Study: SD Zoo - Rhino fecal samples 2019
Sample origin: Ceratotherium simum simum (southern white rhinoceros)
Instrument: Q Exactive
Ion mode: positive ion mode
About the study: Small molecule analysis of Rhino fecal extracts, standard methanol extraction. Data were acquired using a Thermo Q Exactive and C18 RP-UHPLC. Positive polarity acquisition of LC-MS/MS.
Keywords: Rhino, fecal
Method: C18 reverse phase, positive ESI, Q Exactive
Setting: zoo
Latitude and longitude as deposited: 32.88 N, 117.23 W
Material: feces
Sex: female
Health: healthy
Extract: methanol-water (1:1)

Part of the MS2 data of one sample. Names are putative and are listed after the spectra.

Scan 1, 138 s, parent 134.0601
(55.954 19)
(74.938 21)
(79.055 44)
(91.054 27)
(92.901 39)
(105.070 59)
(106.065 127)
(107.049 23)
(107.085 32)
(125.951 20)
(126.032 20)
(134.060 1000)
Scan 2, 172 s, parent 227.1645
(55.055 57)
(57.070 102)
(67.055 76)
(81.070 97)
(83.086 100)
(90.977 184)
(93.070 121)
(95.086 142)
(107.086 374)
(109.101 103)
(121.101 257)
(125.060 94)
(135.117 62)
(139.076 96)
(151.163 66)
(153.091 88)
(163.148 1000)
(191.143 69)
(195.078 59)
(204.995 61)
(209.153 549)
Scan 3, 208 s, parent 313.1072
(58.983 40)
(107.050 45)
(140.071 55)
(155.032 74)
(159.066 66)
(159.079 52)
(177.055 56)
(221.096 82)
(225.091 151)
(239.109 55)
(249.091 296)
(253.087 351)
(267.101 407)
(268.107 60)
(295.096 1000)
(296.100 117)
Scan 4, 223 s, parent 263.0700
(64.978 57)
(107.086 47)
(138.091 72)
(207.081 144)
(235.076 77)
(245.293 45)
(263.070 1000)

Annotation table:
1 (134.0601): The ion is C8H8NO+.
Peak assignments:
m/z 79.055 C6H7+
m/z 91.054 C7H7+
m/z 106.065 C7H8N+
m/z 107.049 C7H7O+
m/z 134.060 precursor
2 (227.1645): Level 3: related to the [M+H-H2O]+ ion of 3-hydroxylauric acid, CCCCCCCCCC(O)CC(=O)O, with +CO (+27.9949 Da). Ion formula C13H23O3+. The scaffold is a hypothesis.
Peak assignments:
m/z 81.070 C6H9+
m/z 83.086 C6H11+
m/z 93.070 C7H9+
m/z 95.086 C7H11+
m/z 107.086 C8H11+
m/z 109.101 C8H13+
m/z 121.101 C9H13+
m/z 125.060 C7H9O2+
m/z 135.117 C10H15+
m/z 139.076 C8H11O2+
m/z 153.091 C9H13O2+
m/z 163.148 C12H19+
m/z 191.143 C13H19O+
m/z 209.153 C13H21O2+
3 (313.1072): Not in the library, but it fragments like 5-(3,4-Dihydroxybenzyl)-4,5-dihydrofuran-2(3H)-one (O=C1CCC(Cc2ccc(O)c(O)c2)O1) offset by +104.0262 = +C7H4O. Likely C18H16O5, observed as [M+H]+. The formula is firmer than the structure.
Peak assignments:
m/z 107.050 C7H7O+
m/z 177.055 C10H9O3+
m/z 225.091 C15H13O2+
m/z 253.087 C16H13O3+
m/z 267.101 C17H15O3+
m/z 295.096 C18H15O4+
4 (263.0700): The ion is C17H11O3+.
Peak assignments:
m/z 207.081 C15H11O+
m/z 235.076 C16H11O2+
m/z 263.070 precursor
